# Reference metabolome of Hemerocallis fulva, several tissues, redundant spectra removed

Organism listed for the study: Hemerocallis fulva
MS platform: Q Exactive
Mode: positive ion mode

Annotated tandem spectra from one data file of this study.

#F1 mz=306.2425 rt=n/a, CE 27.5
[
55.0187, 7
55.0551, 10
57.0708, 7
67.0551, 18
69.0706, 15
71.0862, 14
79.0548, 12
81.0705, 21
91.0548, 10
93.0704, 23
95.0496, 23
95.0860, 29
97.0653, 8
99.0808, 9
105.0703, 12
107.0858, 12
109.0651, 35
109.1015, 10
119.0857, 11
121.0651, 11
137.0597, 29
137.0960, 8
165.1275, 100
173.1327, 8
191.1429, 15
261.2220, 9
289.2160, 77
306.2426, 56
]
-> Ion formula probably C19H32NO2+. (p = 0.90).
Annotated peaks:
  55.0187: C3H3O+
  55.0551: C4H7+
  57.0708: C4H9+
  67.0551: C5H7+
  69.0706: C5H9+
  71.0862: C5H11+
  79.0548: C6H7+
  81.0705: C6H9+
  91.0548: C7H7+
  93.0704: C7H9+
  95.0496: C6H7O+
  95.0860: C7H11+
  97.0653: C6H9O+
  99.0808: C6H11O+
  105.0703: C8H9+
  107.0858: C8H11+
  109.0651: C7H9O+
  109.1015: C8H13+
  119.0857: C9H11+
  121.0651: C8H9O+
  137.0597: C8H9O2+
  137.0960: C9H13O+
  165.1275: C11H17O+
  173.1327: C13H17+
  191.1429: C13H19O+
  261.2220: C18H29O+ (loss of CH3NO)
  289.2160: C19H29O2+ (loss of NH3)
  306.2426: precursor

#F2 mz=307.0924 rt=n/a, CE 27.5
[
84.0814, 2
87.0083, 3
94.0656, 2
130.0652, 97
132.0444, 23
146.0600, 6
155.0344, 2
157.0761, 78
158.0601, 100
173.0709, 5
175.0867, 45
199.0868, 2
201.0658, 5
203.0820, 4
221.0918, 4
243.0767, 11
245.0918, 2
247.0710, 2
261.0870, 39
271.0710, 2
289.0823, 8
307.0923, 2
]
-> C14H15N2O6+; most likely C14H14N2O6 as [M+H]+. No structure assigned. (p = 0.98).
Annotated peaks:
  130.0652: C9H8N+
  132.0444: C8H6NO+
  146.0600: C9H8NO+
  157.0761: C10H9N2+
  158.0601: C10H8NO+
  173.0709: C10H9N2O+
  175.0867: C10H11N2O+
  201.0658: C11H9N2O2+
  203.0820: C11H11N2O2+
  243.0767: C13H11N2O3+ (loss of CH2O2 + H2O)
  261.0870: C13H13N2O4+ (loss of CH2O2)
  289.0823: C14H13N2O5+ (loss of H2O)
  307.0923: precursor

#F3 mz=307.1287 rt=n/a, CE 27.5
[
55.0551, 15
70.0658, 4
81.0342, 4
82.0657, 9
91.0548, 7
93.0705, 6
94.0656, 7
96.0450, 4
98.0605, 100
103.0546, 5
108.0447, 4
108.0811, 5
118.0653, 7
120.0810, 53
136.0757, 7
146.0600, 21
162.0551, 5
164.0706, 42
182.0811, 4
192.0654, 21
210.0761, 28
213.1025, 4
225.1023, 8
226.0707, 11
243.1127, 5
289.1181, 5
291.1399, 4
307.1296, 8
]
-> C15H19N2O5+; most likely C15H18N2O5 as [M+H]+. No structure assigned. Likely class: Carboxylic acids and derivatives. (p = 0.79).
Annotated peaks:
  55.0551: C4H7+
  70.0658: C4H8N+
  81.0342: C5H5O+
  82.0657: C5H8N+
  91.0548: C7H7+
  93.0705: C7H9+
  94.0656: C6H8N+
  98.0605: C5H8NO+
  103.0546: C8H7+
  108.0447: C6H6NO+
  108.0811: C7H10N+
  118.0653: C8H8N+
  120.0810: C8H10N+
  136.0757: C8H10NO+
  146.0600: C9H8NO+
  162.0551: C9H8NO2+
  164.0706: C9H10NO2+
  182.0811: C9H12NO3+
  192.0654: C10H10NO3+
  210.0761: C10H12NO4+ (loss of C5H7NO)
  213.1025: C13H13N2O+ (loss of C2H6O4)
  225.1023: C14H13N2O+ (loss of CH6O4)
  226.0707: C10H12NO5+ (loss of C5H7N)
  243.1127: C14H15N2O2+ (loss of CH2O2 + H2O)
  289.1181: C15H17N2O4+ (loss of H2O)
  307.1296: precursor

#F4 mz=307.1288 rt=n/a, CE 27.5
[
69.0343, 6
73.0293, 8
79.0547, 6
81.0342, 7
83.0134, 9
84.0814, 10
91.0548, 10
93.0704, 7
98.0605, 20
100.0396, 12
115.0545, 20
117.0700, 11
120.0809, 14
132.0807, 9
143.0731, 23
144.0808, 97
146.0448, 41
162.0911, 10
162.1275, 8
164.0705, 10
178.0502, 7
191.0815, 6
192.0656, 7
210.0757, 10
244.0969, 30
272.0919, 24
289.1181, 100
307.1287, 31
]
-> C15H19N2O5+; most likely C15H18N2O5 as [M+H]+. No structure assigned. (p = 0.82).
Annotated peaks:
  69.0343: C4H5O+
  73.0293: C3H5O2+
  79.0547: C6H7+
  81.0342: C5H5O+
  83.0134: C4H3O2+
  84.0814: C5H10N+
  91.0548: C7H7+
  93.0704: C7H9+
  98.0605: C5H8NO+
  100.0396: C4H6NO2+
  115.0545: C9H7+
  117.0700: C9H9+
  120.0809: C8H10N+
  132.0807: C9H10N+
  143.0731: C10H9N+•
  144.0808: C10H10N+
  146.0448: C5H8NO4+
  162.0911: C10H12NO+
  162.1275: C11H16N+
  164.0705: C9H10NO2+
  178.0502: C9H8NO3+
  191.0815: C10H11N2O2+
  192.0656: C10H10NO3+
  210.0757: C10H12NO4+ (loss of C5H7NO)
  244.0969: C14H14NO3+ (loss of CH5NO2)
  272.0919: C15H14NO4+ (loss of H2O + NH3)
  289.1181: C15H17N2O4+ (loss of H2O)
  307.1287: precursor

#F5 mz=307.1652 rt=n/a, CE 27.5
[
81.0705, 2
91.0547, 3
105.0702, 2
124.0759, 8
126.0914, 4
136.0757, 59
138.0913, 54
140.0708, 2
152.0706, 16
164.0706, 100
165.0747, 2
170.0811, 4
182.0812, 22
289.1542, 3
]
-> Ion formula probably C16H23N2O4+. (p = 0.72).
Annotated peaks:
  124.0759: C7H10NO+
  126.0914: C7H12NO+
  136.0757: C8H10NO+
  138.0913: C8H12NO+
  152.0706: C8H10NO2+
  164.0706: C9H10NO2+
  170.0811: C8H12NO3+
  182.0812: C9H12NO3+

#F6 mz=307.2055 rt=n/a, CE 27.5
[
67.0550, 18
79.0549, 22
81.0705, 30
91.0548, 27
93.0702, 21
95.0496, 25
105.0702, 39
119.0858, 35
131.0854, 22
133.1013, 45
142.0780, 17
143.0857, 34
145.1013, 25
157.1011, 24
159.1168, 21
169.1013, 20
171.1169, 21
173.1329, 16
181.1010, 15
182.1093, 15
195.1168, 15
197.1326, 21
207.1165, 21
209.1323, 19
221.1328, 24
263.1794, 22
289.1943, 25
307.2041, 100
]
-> Ion formula probably C22H27O+. (p = 0.81).
Annotated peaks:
  67.0550: C5H7+
  79.0549: C6H7+
  81.0705: C6H9+
  91.0548: C7H7+
  93.0702: C7H9+
  95.0496: C6H7O+
  105.0702: C8H9+
  119.0858: C9H11+
  131.0854: C10H11+
  133.1013: C10H13+
  142.0780: C11H10+•
  143.0857: C11H11+
  145.1013: C11H13+
  157.1011: C12H13+
  159.1168: C12H15+
  169.1013: C13H13+
  171.1169: C13H15+
  173.1329: C13H17+
  181.1010: C14H13+
  182.1093: C14H14+•
  195.1168: C15H15+
  197.1326: C15H17+
  207.1165: C16H15+
  209.1323: C16H17+ (loss of C6H10O)
  221.1328: C17H17+ (loss of C5H10O)
  263.1794: C20H23+ (loss of C2H4O)
  289.1943: C22H25+ (loss of H2O)
  307.2041: precursor

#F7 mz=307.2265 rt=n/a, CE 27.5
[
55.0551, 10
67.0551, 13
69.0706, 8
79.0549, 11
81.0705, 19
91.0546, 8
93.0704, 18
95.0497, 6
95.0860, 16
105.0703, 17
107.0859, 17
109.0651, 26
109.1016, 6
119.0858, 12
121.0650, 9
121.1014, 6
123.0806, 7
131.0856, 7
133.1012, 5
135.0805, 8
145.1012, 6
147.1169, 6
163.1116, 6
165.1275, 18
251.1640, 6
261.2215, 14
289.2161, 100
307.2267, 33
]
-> Ion formula C19H31O3+; adduct and structure open. (p = 1.00).
Annotated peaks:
  55.0551: C4H7+
  67.0551: C5H7+
  69.0706: C5H9+
  79.0549: C6H7+
  81.0705: C6H9+
  91.0546: C7H7+
  93.0704: C7H9+
  95.0497: C6H7O+
  95.0860: C7H11+
  105.0703: C8H9+
  107.0859: C8H11+
  109.0651: C7H9O+
  109.1016: C8H13+
  119.0858: C9H11+
  121.0650: C8H9O+
  121.1014: C9H13+
  123.0806: C8H11O+
  131.0856: C10H11+
  133.1012: C10H13+
  135.0805: C9H11O+
  145.1012: C11H13+
  147.1169: C11H15+
  163.1116: C11H15O+
  165.1275: C11H17O+
  251.1640: C15H23O3+ (loss of C4H8)
  261.2215: C18H29O+ (loss of CH2O2)
  289.2161: C19H29O2+ (loss of H2O)
  307.2267: precursor

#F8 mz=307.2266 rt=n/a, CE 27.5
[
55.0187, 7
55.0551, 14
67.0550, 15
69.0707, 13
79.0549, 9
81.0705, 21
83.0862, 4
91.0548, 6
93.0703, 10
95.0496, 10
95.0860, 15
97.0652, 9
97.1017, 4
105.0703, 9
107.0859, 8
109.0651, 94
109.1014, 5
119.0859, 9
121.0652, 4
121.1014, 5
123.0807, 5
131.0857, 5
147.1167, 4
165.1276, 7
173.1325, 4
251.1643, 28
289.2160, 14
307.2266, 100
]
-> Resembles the [M+H-H2O]+ spectrum of FA 18:3;O2 (m/z 293.2111); the precursor differs by +CH2. 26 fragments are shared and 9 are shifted. Ion formula C19H31O3+. Likely change: one more CH2 (methylated form or homolog). The formula is firmer than the structure.
Annotated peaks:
  55.0187: C3H3O+
  55.0551: C4H7+
  67.0550: C5H7+
  69.0707: C5H9+
  79.0549: C6H7+
  81.0705: C6H9+
  83.0862: C6H11+
  91.0548: C7H7+
  93.0703: C7H9+
  95.0496: C6H7O+
  95.0860: C7H11+
  97.0652: C6H9O+
  97.1017: C7H13+
  105.0703: C8H9+
  107.0859: C8H11+
  109.0651: C7H9O+
  109.1014: C8H13+
  119.0859: C9H11+
  121.0652: C8H9O+
  121.1014: C9H13+
  123.0807: C8H11O+
  131.0857: C10H11+
  147.1167: C11H15+
  165.1276: C11H17O+
  173.1325: C13H17+
  289.2160: C19H29O2+ (loss of H2O)
  307.2266: precursor

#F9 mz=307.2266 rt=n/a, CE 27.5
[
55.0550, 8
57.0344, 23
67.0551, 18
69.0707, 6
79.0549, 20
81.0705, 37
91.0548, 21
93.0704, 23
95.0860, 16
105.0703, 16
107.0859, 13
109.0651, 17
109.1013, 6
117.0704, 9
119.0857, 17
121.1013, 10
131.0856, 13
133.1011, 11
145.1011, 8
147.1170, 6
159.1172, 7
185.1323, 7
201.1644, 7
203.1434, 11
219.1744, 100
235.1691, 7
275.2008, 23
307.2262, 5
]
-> Ion formula C19H31O3+; adduct and structure open. (p = 1.00).
Annotated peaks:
  55.0550: C4H7+
  57.0344: C3H5O+
  67.0551: C5H7+
  69.0707: C5H9+
  79.0549: C6H7+
  81.0705: C6H9+
  91.0548: C7H7+
  93.0704: C7H9+
  95.0860: C7H11+
  105.0703: C8H9+
  107.0859: C8H11+
  109.0651: C7H9O+
  109.1013: C8H13+
  117.0704: C9H9+
  119.0857: C9H11+
  121.1013: C9H13+
  131.0856: C10H11+
  133.1011: C10H13+
  145.1011: C11H13+
  147.1170: C11H15+
  159.1172: C12H15+
  201.1644: C15H21+
  203.1434: C14H19O+
  219.1744: C15H23O+ (loss of C4H8O2)
  235.1691: C15H23O2+ (loss of C4H8O)
  275.2008: C18H27O2+ (loss of CH4O)
  307.2262: precursor

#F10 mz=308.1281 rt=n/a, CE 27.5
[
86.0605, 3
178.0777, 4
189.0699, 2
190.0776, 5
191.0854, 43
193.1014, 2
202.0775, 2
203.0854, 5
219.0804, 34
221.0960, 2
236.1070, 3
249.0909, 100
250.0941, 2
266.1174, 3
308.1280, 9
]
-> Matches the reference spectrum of N-acetylanonaine. Formula C19H17NO3, ion [M+H]+, structure c12c3c(cc4c1C(Cc1ccccc1-2)N(C(C)=O)CC4)OCO3. Belongs to Alkaloids and derivatives / Aporphines.
Annotated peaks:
  189.0699: C15H9+
  191.0854: C15H11+
  193.1014: C15H13+
  203.0854: C16H11+
  219.0804: C16H11O+ (loss of C3H7NO2)
  221.0960: C16H13O+ (loss of C3H5NO2)
  236.1070: C16H14NO+ (loss of C3H4O2)
  249.0909: C17H13O2+ (loss of C2H5NO)
  266.1174: C17H16NO2+ (loss of C2H2O)
  308.1280: precursor

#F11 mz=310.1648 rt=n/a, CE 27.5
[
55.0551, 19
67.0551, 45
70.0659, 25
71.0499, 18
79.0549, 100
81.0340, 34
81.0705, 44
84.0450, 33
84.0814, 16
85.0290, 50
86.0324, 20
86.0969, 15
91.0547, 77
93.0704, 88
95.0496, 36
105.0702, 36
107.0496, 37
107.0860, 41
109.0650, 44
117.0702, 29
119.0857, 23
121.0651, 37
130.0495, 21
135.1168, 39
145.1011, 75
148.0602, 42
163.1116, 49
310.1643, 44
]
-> Ion formula C16H24NO5+; adduct and structure open. Likely class: Carboxylic acids and derivatives. (p = 1.00).
Annotated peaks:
  55.0551: C4H7+
  67.0551: C5H7+
  70.0659: C4H8N+
  71.0499: C4H7O+
  79.0549: C6H7+
  81.0340: C5H5O+
  81.0705: C6H9+
  84.0450: C4H6NO+
  84.0814: C5H10N+
  85.0290: C4H5O2+
  86.0969: C5H12N+
  91.0547: C7H7+
  93.0704: C7H9+
  95.0496: C6H7O+
  105.0702: C8H9+
  107.0496: C7H7O+
  107.0860: C8H11+
  109.0650: C7H9O+
  117.0702: C9H9+
  119.0857: C9H11+
  121.0651: C8H9O+
  130.0495: C5H8NO3+
  135.1168: C10H15+
  145.1011: C11H13+
  148.0602: C5H10NO4+
  163.1116: C11H15O+
  310.1643: precursor

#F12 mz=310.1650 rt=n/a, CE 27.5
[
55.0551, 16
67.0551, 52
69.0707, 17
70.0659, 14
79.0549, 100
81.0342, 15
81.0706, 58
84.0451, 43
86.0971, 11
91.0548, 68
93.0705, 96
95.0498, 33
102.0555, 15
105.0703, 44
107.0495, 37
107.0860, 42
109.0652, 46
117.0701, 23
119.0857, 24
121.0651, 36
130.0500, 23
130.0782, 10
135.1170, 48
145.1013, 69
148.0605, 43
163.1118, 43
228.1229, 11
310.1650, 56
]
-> Ion formula C16H24NO5+; adduct and structure open. Likely class: Carboxylic acids and derivatives. (p = 1.00).
Annotated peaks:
  55.0551: C4H7+
  67.0551: C5H7+
  69.0707: C5H9+
  70.0659: C4H8N+
  79.0549: C6H7+
  81.0342: C5H5O+
  81.0706: C6H9+
  84.0451: C4H6NO+
  86.0971: C5H12N+
  91.0548: C7H7+
  93.0705: C7H9+
  95.0498: C6H7O+
  102.0555: C4H8NO2+
  105.0703: C8H9+
  107.0495: C7H7O+
  107.0860: C8H11+
  109.0652: C7H9O+
  117.0701: C9H9+
  119.0857: C9H11+
  121.0651: C8H9O+
  130.0500: C5H8NO3+
  130.0782: C10H10+•
  135.1170: C10H15+
  145.1013: C11H13+
  148.0605: C5H10NO4+
  163.1118: C11H15O+
  228.1229: C11H18NO4+ (loss of C5H6O)
  310.1650: precursor

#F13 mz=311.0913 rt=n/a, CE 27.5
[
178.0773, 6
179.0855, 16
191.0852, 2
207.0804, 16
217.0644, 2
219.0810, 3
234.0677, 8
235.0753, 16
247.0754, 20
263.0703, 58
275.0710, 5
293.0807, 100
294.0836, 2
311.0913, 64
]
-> C18H15O5+; most likely C18H14O5 as [M+H]+. No structure assigned. (p = 0.84).
Annotated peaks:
  179.0855: C14H11+
  207.0804: C15H11O+
  235.0753: C16H11O2+ (loss of C2H4O3)
  247.0754: C17H11O2+ (loss of CH2O2 + H2O)
  263.0703: C17H11O3+ (loss of CH4O2)
  275.0710: C18H11O3+ (loss of 2 H2O)
  293.0807: C18H13O4+ (loss of H2O)
  311.0913: precursor

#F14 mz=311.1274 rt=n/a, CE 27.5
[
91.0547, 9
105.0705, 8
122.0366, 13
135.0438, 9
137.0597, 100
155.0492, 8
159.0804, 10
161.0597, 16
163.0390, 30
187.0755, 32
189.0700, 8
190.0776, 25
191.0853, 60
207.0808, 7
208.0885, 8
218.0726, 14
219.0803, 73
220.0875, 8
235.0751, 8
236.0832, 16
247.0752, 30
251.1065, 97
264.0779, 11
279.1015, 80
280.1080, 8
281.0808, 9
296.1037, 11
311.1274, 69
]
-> Ion formula C19H19O4+; adduct and structure open. (p = 1.00).
Annotated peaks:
  91.0547: C7H7+
  105.0705: C8H9+
  122.0366: C7H6O2+•
  135.0438: C8H7O2+
  137.0597: C8H9O2+
  155.0492: C11H7O+
  159.0804: C11H11O+
  161.0597: C10H9O2+
  163.0390: C9H7O3+
  187.0755: C12H11O2+
  189.0700: C15H9+
  190.0776: C15H10+•
  191.0853: C15H11+
  207.0808: C15H11O+
  218.0726: C16H10O+•
  219.0803: C16H11O+ (loss of C3H8O3)
  235.0751: C16H11O2+ (loss of C3H8O2)
  236.0832: C16H12O2+•
  247.0752: C17H11O2+ (loss of C2H8O2)
  251.1065: C17H15O2+ (loss of C2H4O2)
  264.0779: C17H12O3+•
  279.1015: C18H15O3+ (loss of CH4O)
  281.0808: C17H13O4+ (loss of C2H6)
  296.1037: C18H16O4+•
  311.1274: precursor

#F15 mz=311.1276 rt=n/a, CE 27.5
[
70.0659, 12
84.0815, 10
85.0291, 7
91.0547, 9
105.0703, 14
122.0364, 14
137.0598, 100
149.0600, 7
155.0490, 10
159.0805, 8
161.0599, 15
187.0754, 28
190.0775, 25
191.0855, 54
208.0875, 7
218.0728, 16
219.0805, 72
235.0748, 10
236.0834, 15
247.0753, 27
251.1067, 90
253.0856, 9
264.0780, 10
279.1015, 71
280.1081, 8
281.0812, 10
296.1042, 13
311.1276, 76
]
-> Precursor ion composition C19H19O4+; no structure assigned.
Annotated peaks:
  85.0291: C4H5O2+
  91.0547: C7H7+
  105.0703: C8H9+
  122.0364: C7H6O2+•
  137.0598: C8H9O2+
  149.0600: C9H9O2+
  155.0490: C11H7O+
  159.0805: C11H11O+
  161.0599: C10H9O2+
  187.0754: C12H11O2+
  190.0775: C15H10+•
  191.0855: C15H11+
  218.0728: C16H10O+•
  219.0805: C16H11O+ (loss of C3H8O3)
  235.0748: C16H11O2+ (loss of C3H8O2)
  236.0834: C16H12O2+•
  247.0753: C17H11O2+ (loss of C2H8O2)
  251.1067: C17H15O2+ (loss of C2H4O2)
  253.0856: C16H13O3+ (loss of C3H6O)
  279.1015: C18H15O3+ (loss of CH4O)
  281.0812: C17H13O4+ (loss of C2H6)
  296.1042: C18H16O4+•
  311.1276: precursor

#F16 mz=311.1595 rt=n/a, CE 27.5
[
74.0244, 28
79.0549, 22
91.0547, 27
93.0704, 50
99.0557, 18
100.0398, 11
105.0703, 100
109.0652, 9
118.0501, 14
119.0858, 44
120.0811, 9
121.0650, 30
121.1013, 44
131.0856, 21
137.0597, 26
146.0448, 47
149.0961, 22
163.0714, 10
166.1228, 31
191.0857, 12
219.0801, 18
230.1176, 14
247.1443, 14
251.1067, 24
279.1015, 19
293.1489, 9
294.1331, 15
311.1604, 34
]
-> Ion formula probably C15H23N2O5+. (p = 0.70).
Annotated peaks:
  74.0244: C2H4NO2+
  79.0549: C6H7+
  91.0547: C7H7+
  93.0704: C7H9+
  99.0557: C4H7N2O+
  100.0398: C4H6NO2+
  105.0703: C8H9+
  109.0652: C7H9O+
  118.0501: C4H8NO3+
  119.0858: C9H11+
  120.0811: C8H10N+
  121.0650: C8H9O+
  121.1013: C9H13+
  131.0856: C10H11+
  137.0597: C8H9O2+
  146.0448: C5H8NO4+
  149.0961: C10H13O+
  163.0714: C5H11N2O4+
  166.1228: C10H16NO+
  230.1176: C14H16NO2+ (loss of CH7NO3)
  247.1443: C14H19N2O2+ (loss of CH2O2 + H2O)
  293.1489: C15H21N2O4+ (loss of H2O)
  294.1331: C15H20NO5+ (loss of NH3)
  311.1604: precursor

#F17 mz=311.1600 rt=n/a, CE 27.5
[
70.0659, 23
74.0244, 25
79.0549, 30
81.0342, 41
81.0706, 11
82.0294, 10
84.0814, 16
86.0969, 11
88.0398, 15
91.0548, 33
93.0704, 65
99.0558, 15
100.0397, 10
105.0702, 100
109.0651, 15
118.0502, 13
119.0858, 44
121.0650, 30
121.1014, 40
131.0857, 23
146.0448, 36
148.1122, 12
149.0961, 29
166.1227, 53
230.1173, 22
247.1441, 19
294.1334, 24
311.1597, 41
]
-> Ion formula probably C15H23N2O5+. (p = 0.70).
Annotated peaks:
  70.0659: C4H8N+
  74.0244: C2H4NO2+
  79.0549: C6H7+
  81.0342: C5H5O+
  81.0706: C6H9+
  82.0294: C4H4NO+
  84.0814: C5H10N+
  86.0969: C5H12N+
  88.0398: C3H6NO2+
  91.0548: C7H7+
  93.0704: C7H9+
  99.0558: C4H7N2O+
  100.0397: C4H6NO2+
  105.0702: C8H9+
  109.0651: C7H9O+
  118.0502: C4H8NO3+
  119.0858: C9H11+
  121.0650: C8H9O+
  121.1014: C9H13+
  131.0857: C10H11+
  146.0448: C5H8NO4+
  148.1122: C10H14N+
  149.0961: C10H13O+
  166.1227: C10H16NO+
  230.1173: C14H16NO2+ (loss of CH7NO3)
  247.1441: C14H19N2O2+ (loss of CH2O2 + H2O)
  294.1334: C15H20NO5+ (loss of NH3)
  311.1597: precursor

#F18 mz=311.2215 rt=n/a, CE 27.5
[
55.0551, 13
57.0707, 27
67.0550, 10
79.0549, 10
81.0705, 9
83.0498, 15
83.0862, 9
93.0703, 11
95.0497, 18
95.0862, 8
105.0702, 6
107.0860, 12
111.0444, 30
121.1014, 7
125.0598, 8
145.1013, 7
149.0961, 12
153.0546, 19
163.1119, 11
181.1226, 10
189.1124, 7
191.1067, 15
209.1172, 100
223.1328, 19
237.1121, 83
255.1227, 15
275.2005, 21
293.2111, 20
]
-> Ion formula C18H31O4+; adduct and structure open. (p = 0.99).
Annotated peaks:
  55.0551: C4H7+
  57.0707: C4H9+
  67.0550: C5H7+
  79.0549: C6H7+
  81.0705: C6H9+
  83.0498: C5H7O+
  83.0862: C6H11+
  93.0703: C7H9+
  95.0497: C6H7O+
  95.0862: C7H11+
  105.0702: C8H9+
  107.0860: C8H11+
  111.0444: C6H7O2+
  121.1014: C9H13+
  125.0598: C7H9O2+
  145.1013: C11H13+
  149.0961: C10H13O+
  153.0546: C8H9O3+
  163.1119: C11H15O+
  181.1226: C11H17O2+
  189.1124: C9H17O4+
  209.1172: C12H17O3+
  223.1328: C13H19O3+ (loss of C5H12O)
  275.2005: C18H27O2+ (loss of 2 H2O)
  293.2111: C18H29O3+ (loss of H2O)

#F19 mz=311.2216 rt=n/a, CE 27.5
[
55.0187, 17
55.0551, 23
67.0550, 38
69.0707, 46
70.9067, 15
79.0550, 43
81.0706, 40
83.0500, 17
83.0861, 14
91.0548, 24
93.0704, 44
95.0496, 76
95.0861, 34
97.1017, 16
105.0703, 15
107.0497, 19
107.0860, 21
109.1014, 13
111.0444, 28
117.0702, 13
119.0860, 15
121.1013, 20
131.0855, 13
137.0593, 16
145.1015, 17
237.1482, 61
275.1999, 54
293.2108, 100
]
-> Ion formula C18H31O4+; adduct and structure open. (p = 1.00).
Annotated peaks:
  55.0187: C3H3O+
  55.0551: C4H7+
  67.0550: C5H7+
  69.0707: C5H9+
  79.0550: C6H7+
  81.0706: C6H9+
  83.0500: C5H7O+
  83.0861: C6H11+
  91.0548: C7H7+
  93.0704: C7H9+
  95.0496: C6H7O+
  95.0861: C7H11+
  97.1017: C7H13+
  105.0703: C8H9+
  107.0497: C7H7O+
  107.0860: C8H11+
  109.1014: C8H13+
  111.0444: C6H7O2+
  117.0702: C9H9+
  119.0860: C9H11+
  121.1013: C9H13+
  131.0855: C10H11+
  137.0593: C8H9O2+
  145.1015: C11H13+
  237.1482: C14H21O3+ (loss of C4H10O)
  275.1999: C18H27O2+ (loss of 2 H2O)
  293.2108: C18H29O3+ (loss of H2O)

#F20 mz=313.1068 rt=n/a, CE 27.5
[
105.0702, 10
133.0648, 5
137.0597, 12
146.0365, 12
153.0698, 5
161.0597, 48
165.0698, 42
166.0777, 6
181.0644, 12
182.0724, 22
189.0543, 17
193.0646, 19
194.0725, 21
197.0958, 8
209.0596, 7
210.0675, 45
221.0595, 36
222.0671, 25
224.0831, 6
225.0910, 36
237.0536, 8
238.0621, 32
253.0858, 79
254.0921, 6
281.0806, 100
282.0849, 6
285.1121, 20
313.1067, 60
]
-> Ion formula C18H17O5+; adduct and structure open. (p = 1.00).
Annotated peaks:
  105.0702: C8H9+
  133.0648: C9H9O+
  137.0597: C8H9O2+
  146.0365: C9H6O2+•
  153.0698: C12H9+
  161.0597: C10H9O2+
  165.0698: C13H9+
  181.0644: C13H9O+
  182.0724: C13H10O+•
  189.0543: C11H9O3+
  193.0646: C14H9O+
  194.0725: C14H10O+•
  197.0958: C14H13O+
  209.0596: C14H9O2+
  210.0675: C14H10O2+•
  221.0595: C15H9O2+ (loss of C3H8O3)
  222.0671: C15H10O2+•
  225.0910: C15H13O2+ (loss of C3H4O3)
  238.0621: C15H10O3+•
  253.0858: C16H13O3+ (loss of C2H4O2)
  281.0806: C17H13O4+ (loss of CH4O)
  285.1121: C17H17O4+ (loss of CO)
  313.1067: precursor

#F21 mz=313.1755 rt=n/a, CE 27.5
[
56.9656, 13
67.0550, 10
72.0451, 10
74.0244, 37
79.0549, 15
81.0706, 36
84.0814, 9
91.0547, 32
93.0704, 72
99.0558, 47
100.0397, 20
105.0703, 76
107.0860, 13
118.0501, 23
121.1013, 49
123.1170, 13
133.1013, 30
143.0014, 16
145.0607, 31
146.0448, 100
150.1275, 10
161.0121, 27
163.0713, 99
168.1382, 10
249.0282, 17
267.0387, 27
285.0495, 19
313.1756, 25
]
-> Best formula C15H24N2O5 as [M+H]+; not identified further.
Annotated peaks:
  67.0550: C5H7+
  72.0451: C3H6NO+
  74.0244: C2H4NO2+
  79.0549: C6H7+
  81.0706: C6H9+
  84.0814: C5H10N+
  91.0547: C7H7+
  93.0704: C7H9+
  99.0558: C4H7N2O+
  100.0397: C4H6NO2+
  105.0703: C8H9+
  107.0860: C8H11+
  118.0501: C4H8NO3+
  121.1013: C9H13+
  123.1170: C9H15+
  133.1013: C10H13+
  145.0607: C5H9N2O3+
  146.0448: C5H8NO4+
  150.1275: C10H16N+
  163.0713: C5H11N2O4+
  168.1382: C10H18NO+
  313.1756: precursor

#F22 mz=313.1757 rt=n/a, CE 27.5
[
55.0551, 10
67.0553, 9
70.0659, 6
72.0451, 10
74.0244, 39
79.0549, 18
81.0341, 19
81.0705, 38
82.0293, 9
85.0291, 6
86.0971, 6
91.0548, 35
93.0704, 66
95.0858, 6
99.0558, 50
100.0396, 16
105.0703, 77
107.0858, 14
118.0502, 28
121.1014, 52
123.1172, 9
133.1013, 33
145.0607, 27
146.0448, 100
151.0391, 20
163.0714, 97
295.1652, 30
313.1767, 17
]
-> C15H25N2O5+ fits the precursor and fragments; [M+H]+ of C15H24N2O5. Structure not assigned.
Annotated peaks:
  55.0551: C4H7+
  67.0553: C5H7+
  70.0659: C4H8N+
  72.0451: C3H6NO+
  74.0244: C2H4NO2+
  79.0549: C6H7+
  81.0341: C5H5O+
  81.0705: C6H9+
  82.0293: C4H4NO+
  85.0291: C4H5O2+
  86.0971: C5H12N+
  91.0548: C7H7+
  93.0704: C7H9+
  95.0858: C7H11+
  99.0558: C4H7N2O+
  100.0396: C4H6NO2+
  105.0703: C8H9+
  107.0858: C8H11+
  118.0502: C4H8NO3+
  121.1014: C9H13+
  123.1172: C9H15+
  133.1013: C10H13+
  145.0607: C5H9N2O3+
  146.0448: C5H8NO4+
  151.0391: C8H7O3+
  163.0714: C5H11N2O4+
  295.1652: C15H23N2O4+ (loss of H2O)
  313.1767: precursor
